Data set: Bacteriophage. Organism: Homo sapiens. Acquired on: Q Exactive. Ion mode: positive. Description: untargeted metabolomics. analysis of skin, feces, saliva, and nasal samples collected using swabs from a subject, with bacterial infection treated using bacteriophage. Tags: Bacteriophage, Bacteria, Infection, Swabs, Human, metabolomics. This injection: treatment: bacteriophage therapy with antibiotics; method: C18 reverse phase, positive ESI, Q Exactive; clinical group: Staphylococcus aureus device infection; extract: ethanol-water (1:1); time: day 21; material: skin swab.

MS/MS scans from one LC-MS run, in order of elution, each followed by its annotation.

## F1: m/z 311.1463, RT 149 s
95.0493/149 [C6H7O+] 99.0442/151 [C5H7O2+] 99.0806/207 [C6H11O+] 119.0859/166 [C9H11+] 123.0416/201 [C5H8NaO2+] 123.0806/229 [C8H11O+] 125.0959/308 [C8H13O+] 137.0958/178 [C9H13O+] 161.0981/154 163.0285/205
223.0945/605 [C10H16NaO4+ (C4H8O2 lost)] 225.1128/272 [C12H17O4+ (C2H7NaO2 lost)] 231.0544/323 247.0277/167 249.1472/801 [C13H22NaO3+ (CH2O3 lost)] 251.1254/293 [C12H20NaO4+ (C2H4O2 lost)] 293.1367/1926 [C14H22NaO5+ (H2O lost)] 311.1471/10000 [C14H24NaO6+ precursor]
Assignment: Likely formula C14H24O6 ([M+Na]+, ion C14H24NaO6+).
Structure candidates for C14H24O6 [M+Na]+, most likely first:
  CC(=O)C1(C)OC(C)(C(O)C(C)C(=O)O)CC(C)C1O, p=19%
  3,10-dihydroxy-4,9-dimethyldodec-6-enedioic acid, CC(CC=CCC(C)C(O)CC(=O)O)C(O)CC(=O)O, p=6%
  not listed, p=75%

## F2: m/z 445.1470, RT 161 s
123.0441/490 [C7H7O2+] 151.0397/316 [C8H7O3+] 172.0825/325 200.9230/276 218.0554/421 [C10H11NaO4+•] 248.0664/1198 [C11H13NaO5+•] 415.1363/1552 [C20H24NaO8+ (CH2O lost)] 445.1484/10000 [C21H26NaO9+ precursor]
Assignment: Likely formula C21H26O9 ([M+Na]+, ion C21H26NaO9+).
Structure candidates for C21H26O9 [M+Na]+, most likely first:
  COc1cc(C(O)C(CO)Oc2c(OC)cc(C(=O)CCO)cc2OC)ccc1O, p=30%
  not listed, p=70%

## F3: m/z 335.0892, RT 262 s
67.0546/230 [C5H7+] 81.0702/330 [C6H9+] 83.0858/217 [C6H11+] 95.0857/387 [C7H11+] 99.0445/212 [C5H7O2+] 105.0336/1366 [C7H5O+] 107.0856/402 [C8H11+] 119.0853/271 [C9H11+] 133.1014/352 [C10H13+] 163.0756/1270 [C10H11O2+]
197.0792/242 211.0945/439 220.1742/220 277.1782/329 317.1768/260 317.2106/1121 317.2434/233 335.0897/10000 [C18H16NaO5+ precursor]
Assignment: Ion formula C18H16NaO5+; adduct and structure open. Another ion of the same compound would help confirm this.

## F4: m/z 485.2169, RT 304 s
67.0550/378 73.0289/421 [C3H5O2+] 81.0698/476 [C6H9+] 87.0443/420 [C4H7O2+] 89.0602/887 97.1013/427 [C7H13+] 98.0595/355 104.0141/344 105.0336/8579 [C7H5O+] 107.0853/352
109.0650/360 125.0964/409 [C8H13O+] 133.0864/544 149.0232/1191 [C8H5O3+] 149.0599/10000 [C9H9O2+] 301.1440/867 [C18H21O4+] 319.1537/6343 [C18H23O5+] 363.1821/1088 [C20H27O6+]
Assignment: Ion formula C27H33O8+; adduct and structure open.

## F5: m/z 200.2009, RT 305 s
57.0705/563 [C4H9+] 70.0599/88 71.0857/126 [C5H11+] 74.0603/304 [C3H8NO+] 88.0758/1694 [C4H10NO+] 91.9075/181 102.0914/1007 [C5H12NO+ (C7H14 lost)] 116.1070/286 [C6H14NO+ (C6H12 lost)] 117.9599/142 130.1227/143 [C7H16NO+ (C5H10 lost)]
136.0550/94 153.0869/111 200.2010/10000 [C12H26NO+ precursor]
Assignment: Likely formula C12H25NO ([M+H]+, ion C12H26NO+). Likely class: Fatty Acyls.
Structure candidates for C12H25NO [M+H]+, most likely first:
  Dodecanamide, CCCCCCCCCCCC(N)=O, p=38%
  N,N-Dimethyldecanamide, CCCCCCCCCC(=O)N(C)C, p=6%
  not listed, p=56%

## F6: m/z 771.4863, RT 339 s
57.0705/1160 [C4H9+] 71.0861/824 [C5H11+] 87.0441/2024 [C4H7O2+] 89.0600/4033 [C4H9O2+] 111.0420/1803 [C4H8NaO2+] 121.0651/1863 [C8H9O+] 127.0375/762 [C4H8NaO3+] 133.0863/1709 [C6H13O3+] 155.0678/2074 [C6H12NaO3+] 171.0625/1327 [C6H12NaO4+]
183.0993/1029 [C8H16NaO3+] 199.0949/1678 [C8H16NaO4+] 243.1203/998 [C10H20NaO5+] 271.1510/1141 [C12H24NaO5+] 287.1466/1832 [C12H24NaO6+] 331.1749/832 [C16H27O7+] 556.1928/759 771.4880/10000 [C39H72NaO13+ precursor]
Assignment: Likely formula C39H72O13 ([M+Na]+, ion C39H72NaO13+).
Structure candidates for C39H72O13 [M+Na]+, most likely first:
  CCCCCCC(C)(C)c1ccc(OCCOCCOCCOCCOCCOCCOCCOCCOCCOCCOCCOCCO)cc1, p=13%
  CCCCCCCCCc1ccc(OCCOCCOCCOCCOCCOCCOCCOCCOCCOCCOCCOCCO)cc1, p=11%
  not listed, p=76%

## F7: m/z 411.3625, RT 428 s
57.0704/1876 [C4H9+] 69.0702/2686 [C5H9+] 81.0700/2974 [C6H9+] 83.0856/1820 [C6H11+] 95.0856/4890 [C7H11+] 97.1010/1830 [C7H13+] 105.0702/1801 [C8H9+] 109.1011/3147 [C8H13+] 119.0854/2224 [C9H11+] 121.1012/1686 [C9H13+]
133.1012/2003 [C10H13+] 145.1013/1953 [C11H13+] 147.1172/1720 [C11H15+] 157.1014/2437 [C12H13+] 159.1172/1786 [C12H15+] 173.1328/1686 [C13H17+] 393.3517/5283 [C29H45+ (H2O lost)] 411.3624/10000 [C29H47O+ precursor]
Assignment: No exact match. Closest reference: 7alpha-Hydroxycholesterol, CC(C)CCCC(C)C1CCC2C3C(O)C=C4CC(O)CCC4(C)C3CCC12C ([M+H-H2O]+ 385.3465), shifted by +26.0157 (+C2H2). (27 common, 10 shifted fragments) Ion formula C29H47O+. Likely change: C2H2 more (two carbons and a double bond). The formula is firmer than the structure.
